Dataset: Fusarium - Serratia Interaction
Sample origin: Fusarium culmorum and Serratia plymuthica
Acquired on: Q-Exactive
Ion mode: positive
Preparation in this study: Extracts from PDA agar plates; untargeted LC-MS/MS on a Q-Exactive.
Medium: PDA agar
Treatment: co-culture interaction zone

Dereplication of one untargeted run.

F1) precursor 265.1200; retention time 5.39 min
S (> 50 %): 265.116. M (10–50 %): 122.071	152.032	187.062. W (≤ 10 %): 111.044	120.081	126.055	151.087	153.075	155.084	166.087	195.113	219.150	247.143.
No annotation.

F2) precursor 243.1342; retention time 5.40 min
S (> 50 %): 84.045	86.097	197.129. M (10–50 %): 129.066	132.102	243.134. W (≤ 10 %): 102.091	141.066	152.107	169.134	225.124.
C11H19N2O4+; most likely C11H18N2O4 as [M+H]+. No structure assigned. Confidence 0.84.
Ranked candidates for C11H18N2O4 [M+H]+: 3-(5-butan-2-yl-3,6-dioxopiperazin-2-yl)propanoic acid, CCC(C)C1NC(=O)C(CCC(=O)O)NC1=O: 0.07; PyroglutamylIsoleucine, CCC(C)C(NC(=O)C1CCC(=O)N1)C(=O)O: 0.06; Pyroglutamylleucine, CC(C)CC(NC(=O)C1CCC(=O)N1)C(=O)O: 0.05; other: 0.82
Peak assignments: 243.134 precursor; 197.129 C10H17N2O2+; 169.134 C9H17N2O+; 132.102 C6H14NO2+; 129.066 C5H9N2O2+; 86.097 C5H12N+; 84.045 C4H6NO+

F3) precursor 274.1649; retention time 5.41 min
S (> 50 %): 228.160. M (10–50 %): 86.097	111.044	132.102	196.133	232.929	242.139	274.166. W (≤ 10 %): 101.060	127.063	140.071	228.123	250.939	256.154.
C13H24NO5+; most likely C13H23NO5 as [M+H]+. No structure assigned. Confidence 0.97.
Peak assignments: 274.166 precursor; 256.154 C13H22NO4+; 242.139 C12H20NO4+; 228.160 C12H22NO3+; 228.123 C11H18NO4+; 196.133 C11H18NO2+; 132.102 C6H14NO2+; 111.044 C6H7O2+; 101.060 C5H9O2+; 86.097 C5H12N+

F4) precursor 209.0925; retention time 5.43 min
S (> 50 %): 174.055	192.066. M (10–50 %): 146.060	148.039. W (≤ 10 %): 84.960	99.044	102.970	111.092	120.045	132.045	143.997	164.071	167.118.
The ion is C10H13N2O3+. Confidence 1.00.
Peak assignments: 192.066 C10H10NO3+; 174.055 C10H8NO2+; 148.039 C8H6NO2+; 146.060 C9H8NO+

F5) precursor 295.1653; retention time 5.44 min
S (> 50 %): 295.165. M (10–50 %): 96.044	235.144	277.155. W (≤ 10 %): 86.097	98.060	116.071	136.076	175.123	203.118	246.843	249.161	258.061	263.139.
The ion is C15H23N2O4+. Confidence 0.99.
Peak assignments: 295.165 precursor; 277.155 C15H21N2O3+; 263.139 C14H19N2O3+; 249.161 C14H21N2O2+; 235.144 C13H19N2O2+; 203.118 C12H15N2O+; 175.123 C11H15N2+; 136.076 C8H10NO+; 116.071 C5H10NO2+; 98.060 C5H8NO+; 96.044 C5H6NO+; 86.097 C5H12N+

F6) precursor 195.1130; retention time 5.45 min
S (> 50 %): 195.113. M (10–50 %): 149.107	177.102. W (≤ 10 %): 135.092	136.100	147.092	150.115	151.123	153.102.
C10H15N2O2+; most likely C10H14N2O2 as [M+H]+. No structure assigned. Confidence 0.93.
Ranked candidates for C10H14N2O2 [M+H]+: Cc1nc(C)c(CCC(=O)O)nc1C (in silico): 0.14; other: 0.86
Peak assignments: 195.113 precursor; 177.102 C10H13N2O+; 149.107 C9H13N2+; 135.092 C8H11N2+

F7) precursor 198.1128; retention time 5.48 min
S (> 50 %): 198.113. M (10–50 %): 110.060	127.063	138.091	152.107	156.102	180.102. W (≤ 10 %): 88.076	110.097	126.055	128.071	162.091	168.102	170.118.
The ion is C10H16NO3+. Confidence 1.00.
Peak assignments: 198.113 precursor; 180.102 C10H14NO2+; 170.118 C9H16NO2+; 168.102 C9H14NO2+; 162.091 C10H12NO+; 156.102 C8H14NO2+; 152.107 C9H14NO+; 138.091 C8H12NO+; 128.071 C6H10NO2+; 126.055 C6H8NO2+; 110.097 C7H12N+; 110.060 C6H8NO+; 88.076 C4H10NO+

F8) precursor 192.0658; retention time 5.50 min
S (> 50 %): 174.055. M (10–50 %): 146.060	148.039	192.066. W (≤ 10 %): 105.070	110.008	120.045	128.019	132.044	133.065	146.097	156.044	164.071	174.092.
The ion is C10H10NO3+. Confidence 1.00.
Peak assignments: 192.066 precursor; 174.055 C10H8NO2+; 148.039 C8H6NO2+; 146.060 C9H8NO+

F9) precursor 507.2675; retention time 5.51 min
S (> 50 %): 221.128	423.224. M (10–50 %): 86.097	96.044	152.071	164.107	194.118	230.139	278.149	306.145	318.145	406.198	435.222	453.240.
No confident match or formula.

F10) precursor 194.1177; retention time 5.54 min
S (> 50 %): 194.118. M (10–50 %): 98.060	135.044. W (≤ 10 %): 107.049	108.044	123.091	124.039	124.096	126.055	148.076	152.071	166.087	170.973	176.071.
The ion is C11H16NO2+. Confidence 0.99.
Ranked candidates for C11H16NO2 [M]+: (4-carboxyphenyl)methyl-trimethylazanium, C[N+](C)(C)Cc1ccc(C(=O)O)cc1: 0.30; other: 0.70
Peak assignments: 194.118 precursor; 135.044 C8H7O2+; 126.055 C6H8NO2+; 107.049 C7H7O+; 98.060 C5H8NO+

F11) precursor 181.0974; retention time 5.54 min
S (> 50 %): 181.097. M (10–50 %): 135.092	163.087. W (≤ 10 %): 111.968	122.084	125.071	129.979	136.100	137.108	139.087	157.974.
The ion is C9H13N2O2+. Confidence 1.00.
Peak assignments: 181.097 precursor; 163.087 C9H11N2O+; 136.100 C8H12N2+•; 135.092 C8H11N2+

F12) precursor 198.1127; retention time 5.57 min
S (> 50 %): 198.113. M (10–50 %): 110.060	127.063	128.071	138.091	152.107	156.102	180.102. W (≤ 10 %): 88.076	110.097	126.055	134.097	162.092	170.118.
The ion is C10H16NO3+. Confidence 1.00.
Peak assignments: 198.113 precursor; 180.102 C10H14NO2+; 170.118 C9H16NO2+; 162.092 C10H12NO+; 156.102 C8H14NO2+; 152.107 C9H14NO+; 138.091 C8H12NO+; 134.097 C9H12N+; 128.071 C6H10NO2+; 126.055 C6H8NO2+; 110.097 C7H12N+; 110.060 C6H8NO+; 88.076 C4H10NO+

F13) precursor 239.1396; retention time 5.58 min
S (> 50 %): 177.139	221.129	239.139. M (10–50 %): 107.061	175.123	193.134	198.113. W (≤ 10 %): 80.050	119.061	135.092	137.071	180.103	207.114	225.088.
C12H19N2O3+; most likely C12H18N2O3 as [M+H]+. No structure assigned. Confidence 0.86.
Peak assignments: 239.139 precursor; 221.129 C12H17N2O2+; 198.113 C10H16NO3+; 193.134 C11H17N2O+; 177.139 C11H17N2+; 175.123 C11H15N2+; 135.092 C8H11N2+; 119.061 C7H7N2+; 107.061 C6H7N2+; 80.050 C5H6N+

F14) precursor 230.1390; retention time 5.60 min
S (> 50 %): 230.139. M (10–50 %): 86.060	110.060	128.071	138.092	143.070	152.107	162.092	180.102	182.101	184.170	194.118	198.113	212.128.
C11H20NO4+; most likely C11H19NO4 as [M+H]+. No structure assigned. Confidence 0.93.
Peak assignments: 230.139 precursor; 212.128 C11H18NO3+; 198.113 C10H16NO3+; 194.118 C11H16NO2+; 180.102 C10H14NO2+; 162.092 C10H12NO+; 152.107 C9H14NO+; 143.070 C7H11O3+; 138.092 C8H12NO+; 128.071 C6H10NO2+; 110.060 C6H8NO+; 86.060 C4H8NO+

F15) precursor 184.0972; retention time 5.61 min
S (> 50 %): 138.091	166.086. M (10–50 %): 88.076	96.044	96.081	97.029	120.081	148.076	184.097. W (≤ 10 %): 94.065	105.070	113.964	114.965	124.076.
C9H14NO3+; most likely C9H13NO3 as [M+H]+. No structure assigned. Confidence 0.88.
Peak assignments: 184.097 precursor; 166.086 C9H12NO2+; 148.076 C9H10NO+; 138.091 C8H12NO+; 124.076 C7H10NO+; 120.081 C8H10N+; 105.070 C8H9+; 97.029 C5H5O2+; 96.081 C6H10N+; 96.044 C5H6NO+; 94.065 C6H8N+; 88.076 C4H10NO+

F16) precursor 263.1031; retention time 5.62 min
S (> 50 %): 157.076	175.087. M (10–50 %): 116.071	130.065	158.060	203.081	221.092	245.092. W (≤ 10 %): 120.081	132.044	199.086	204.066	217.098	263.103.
The ion is C13H15N2O4+. Confidence 1.00.
Peak assignments: 263.103 precursor; 245.092 C13H13N2O3+; 221.092 C11H13N2O3+; 217.098 C12H13N2O2+; 203.081 C11H11N2O2+; 175.087 C10H11N2O+; 158.060 C10H8NO+; 157.076 C10H9N2+; 130.065 C9H8N+; 120.081 C8H10N+; 116.071 C5H10NO2+

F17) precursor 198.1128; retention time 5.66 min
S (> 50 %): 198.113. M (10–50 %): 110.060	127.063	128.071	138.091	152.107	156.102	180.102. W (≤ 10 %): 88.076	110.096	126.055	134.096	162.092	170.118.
The ion is C10H16NO3+. Confidence 1.00.
Peak assignments: 198.113 precursor; 180.102 C10H14NO2+; 170.118 C9H16NO2+; 162.092 C10H12NO+; 156.102 C8H14NO2+; 152.107 C9H14NO+; 138.091 C8H12NO+; 134.096 C9H12N+; 128.071 C6H10NO2+; 126.055 C6H8NO2+; 110.096 C7H12N+; 110.060 C6H8NO+; 88.076 C4H10NO+

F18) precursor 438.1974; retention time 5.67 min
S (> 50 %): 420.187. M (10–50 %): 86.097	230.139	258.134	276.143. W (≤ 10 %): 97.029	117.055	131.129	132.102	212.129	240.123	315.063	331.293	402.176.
The ion is C18H32NO11+. Confidence 0.99.
Peak assignments: 420.187 C18H30NO10+; 402.176 C18H28NO9+; 276.143 C12H22NO6+; 258.134 C12H20NO5+; 240.123 C12H18NO4+; 230.139 C11H20NO4+; 212.129 C11H18NO3+; 132.102 C6H14NO2+; 117.055 C5H9O3+; 97.029 C5H5O2+; 86.097 C5H12N+

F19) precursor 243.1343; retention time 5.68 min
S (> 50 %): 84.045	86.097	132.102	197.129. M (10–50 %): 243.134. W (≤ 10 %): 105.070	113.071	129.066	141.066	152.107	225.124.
C11H19N2O4+; most likely C11H18N2O4 as [M+H]+. No structure assigned. Confidence 0.83.
Ranked candidates for C11H18N2O4 [M+H]+: 3-(5-butan-2-yl-3,6-dioxopiperazin-2-yl)propanoic acid, CCC(C)C1NC(=O)C(CCC(=O)O)NC1=O: 0.07; PyroglutamylIsoleucine, CCC(C)C(NC(=O)C1CCC(=O)N1)C(=O)O: 0.06; Pyroglutamylleucine, CC(C)CC(NC(=O)C1CCC(=O)N1)C(=O)O: 0.05; other: 0.82
Peak assignments: 243.134 precursor; 197.129 C10H17N2O2+; 141.066 C6H9N2O2+; 132.102 C6H14NO2+; 129.066 C5H9N2O2+; 86.097 C5H12N+; 84.045 C4H6NO+

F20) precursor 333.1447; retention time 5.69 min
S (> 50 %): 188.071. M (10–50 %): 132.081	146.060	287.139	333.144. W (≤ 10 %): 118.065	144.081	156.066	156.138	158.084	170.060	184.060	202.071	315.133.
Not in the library, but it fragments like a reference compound (CCC(C)C(NC(Cc1c[nH]c2ccccc12)C(=O)O)C(=O)O) offset by +13.9793 = +O -H2. So [M+H]+ of C17H20N2O5. Most simply CH2 oxidized to a carbonyl, position undetermined.
Peak assignments: 333.144 precursor; 287.139 C16H19N2O3+; 188.071 C11H10NO2+; 170.060 C11H8NO+; 156.066 C7H10NO3+; 146.060 C9H8NO+; 144.081 C10H10N+; 132.081 C9H10N+; 118.065 C8H8N+

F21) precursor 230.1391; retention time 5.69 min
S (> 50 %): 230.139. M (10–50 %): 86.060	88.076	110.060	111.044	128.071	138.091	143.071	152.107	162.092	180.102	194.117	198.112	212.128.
The ion is C11H20NO4+. Confidence 1.00.
Peak assignments: 230.139 precursor; 212.128 C11H18NO3+; 198.112 C10H16NO3+; 194.117 C11H16NO2+; 180.102 C10H14NO2+; 162.092 C10H12NO+; 152.107 C9H14NO+; 143.071 C7H11O3+; 138.091 C8H12NO+; 128.071 C6H10NO2+; 111.044 C6H7O2+; 110.060 C6H8NO+; 88.076 C4H10NO+; 86.060 C4H8NO+

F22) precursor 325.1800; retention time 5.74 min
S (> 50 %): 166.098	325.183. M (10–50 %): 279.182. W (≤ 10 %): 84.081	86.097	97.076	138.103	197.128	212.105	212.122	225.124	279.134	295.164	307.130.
Unknown.

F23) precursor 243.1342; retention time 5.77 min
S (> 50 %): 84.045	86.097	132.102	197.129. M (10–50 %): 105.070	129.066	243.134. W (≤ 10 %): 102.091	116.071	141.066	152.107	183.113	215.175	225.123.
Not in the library, but it fragments like Pyroglutamylvaline (CC(C)C(NC(=O)C1CCC(=O)N1)C(=O)O) offset by +14.0157 = +CH2. Likely C11H18N2O4, observed as [M+H]+. Most simply one more CH2 (methylated form or homolog), position undetermined. The link is tentative.
Peak assignments: 243.134 precursor; 225.123 C11H17N2O3+; 197.129 C10H17N2O2+; 183.113 C9H15N2O2+; 152.107 C9H14NO+; 132.102 C6H14NO2+; 129.066 C5H9N2O2+; 116.071 C5H10NO2+; 86.097 C5H12N+; 84.045 C4H6NO+

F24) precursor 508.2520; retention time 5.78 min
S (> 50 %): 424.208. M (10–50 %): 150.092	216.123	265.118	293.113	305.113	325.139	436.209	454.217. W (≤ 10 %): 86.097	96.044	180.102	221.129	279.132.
No confident match or formula.

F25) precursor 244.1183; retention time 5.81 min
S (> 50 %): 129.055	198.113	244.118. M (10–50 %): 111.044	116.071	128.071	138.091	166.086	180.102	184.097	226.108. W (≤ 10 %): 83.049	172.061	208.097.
C11H18NO5+; most likely C11H17NO5 as [M+H]+. No structure assigned. Confidence 0.91.
Peak assignments: 244.118 precursor; 226.108 C11H16NO4+; 208.097 C11H14NO3+; 198.113 C10H16NO3+; 184.097 C9H14NO3+; 180.102 C10H14NO2+; 172.061 C7H10NO4+; 166.086 C9H12NO2+; 138.091 C8H12NO+; 129.055 C6H9O3+; 128.071 C6H10NO2+; 116.071 C5H10NO2+; 111.044 C6H7O2+; 83.049 C5H7O+

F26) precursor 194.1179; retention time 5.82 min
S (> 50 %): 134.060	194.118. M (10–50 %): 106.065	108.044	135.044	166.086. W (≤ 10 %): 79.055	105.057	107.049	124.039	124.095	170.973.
C11H16NO2+; most likely C11H15NO2 as [M+H]+. No structure assigned. Confidence 1.00.
Peak assignments: 194.118 precursor; 166.086 C9H12NO2+; 135.044 C8H7O2+; 134.060 C8H8NO+; 108.044 C6H6NO+; 106.065 C7H8N+; 79.055 C6H7+

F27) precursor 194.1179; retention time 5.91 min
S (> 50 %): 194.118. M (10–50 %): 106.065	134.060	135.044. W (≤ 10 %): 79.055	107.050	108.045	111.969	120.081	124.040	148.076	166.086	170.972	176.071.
The ion is C11H16NO2+. Confidence 1.00.
Ranked candidates: isoproterenol, CC(C)NCC(O)c1ccc(O)c(O)c1 as [M+H-H2O]+: 0.30; 2-phenyl-2-(propylamino)acetic acid, CCCNC(C(=O)O)c1ccccc1 as [M+H]+: 0.03; other: 0.67
Peak assignments: 194.118 precursor; 166.086 C9H12NO2+; 148.076 C9H10NO+; 135.044 C8H7O2+; 134.060 C8H8NO+; 108.045 C6H6NO+; 107.050 C7H7O+; 106.065 C7H8N+

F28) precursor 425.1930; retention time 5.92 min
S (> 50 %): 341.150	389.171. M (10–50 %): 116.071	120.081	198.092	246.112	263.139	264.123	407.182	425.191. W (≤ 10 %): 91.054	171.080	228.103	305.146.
C20H29N2O8+; most likely C20H28N2O8 as [M+H]+. No structure assigned. Class: Carboxylic acids and derivatives. Confidence 0.94.
Ranked candidates for C20H28N2O8 [M+H]+: O=C(CNC(Cc1ccccc1)C(=O)N1CCCC1C(=O)O)C(O)C(O)C(O)CO (in silico): 0.13; O=C(O)C1CCCN1C(=O)C(Cc1ccccc1)NCC1(O)OC(CO)C(O)C1O (in silico): 0.04; other: 0.83
Peak assignments: 425.191 precursor; 407.182 C20H27N2O7+; 389.171 C20H25N2O6+; 341.150 C19H21N2O4+; 264.123 C14H18NO4+; 263.139 C14H19N2O3+; 246.112 C14H16NO3+; 228.103 C14H14NO2+; 198.092 C13H12NO+; 171.080 C12H11O+; 120.081 C8H10N+; 116.071 C5H10NO2+; 91.054 C7H7+

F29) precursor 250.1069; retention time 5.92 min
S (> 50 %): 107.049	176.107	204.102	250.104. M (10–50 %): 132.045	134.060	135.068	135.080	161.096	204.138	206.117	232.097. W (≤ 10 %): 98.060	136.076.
No annotation.

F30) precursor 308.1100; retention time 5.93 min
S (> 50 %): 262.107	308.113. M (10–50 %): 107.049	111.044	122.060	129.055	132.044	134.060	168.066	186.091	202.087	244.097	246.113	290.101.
The ion is C15H18NO6+. Confidence 0.99.
Peak assignments: 308.113 precursor; 290.101 C15H16NO5+; 262.107 C14H16NO4+; 246.113 C14H16NO3+; 244.097 C14H14NO3+; 202.087 C12H12NO2+; 186.091 C12H12NO+; 168.066 C8H10NO3+; 134.060 C8H8NO+; 132.044 C8H6NO+; 129.055 C6H9O3+; 122.060 C7H8NO+; 111.044 C6H7O2+; 107.049 C7H7O+

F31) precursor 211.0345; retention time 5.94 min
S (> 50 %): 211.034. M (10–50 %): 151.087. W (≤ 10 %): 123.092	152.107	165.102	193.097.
No annotation.

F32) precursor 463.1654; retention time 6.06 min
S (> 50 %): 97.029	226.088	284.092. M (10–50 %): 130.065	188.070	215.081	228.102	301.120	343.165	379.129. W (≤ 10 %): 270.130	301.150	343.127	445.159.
Unknown.

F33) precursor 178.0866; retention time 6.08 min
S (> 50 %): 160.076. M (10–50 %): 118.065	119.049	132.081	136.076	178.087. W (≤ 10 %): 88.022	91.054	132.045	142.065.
C10H12NO2+; most likely C10H11NO2 as [M+H]+. No structure assigned. Confidence 0.87.
Ranked candidates for C10H11NO2 [M+H]+: 3-(2-hydroxyethyl)-1,3-dihydroindol-2-one, O=C1Nc2ccccc2C1CCO: 0.09; 3-hydroxy-1,3,4,5-tetrahydro-1-benzazepin-2-one, O=C1Nc2ccccc2CCC1O: 0.08; 3a-Hydroxyfuroindoline, OC12CCOC1Nc1ccccc12: 0.04; CC1c2ccccc2NC(=O)C1O (in silico): 0.03; other: 0.76
Peak assignments: 178.087 precursor; 160.076 C10H10NO+; 136.076 C8H10NO+; 132.081 C9H10N+; 132.045 C8H6NO+; 119.049 C8H7O+; 118.065 C8H8N+; 91.054 C7H7+
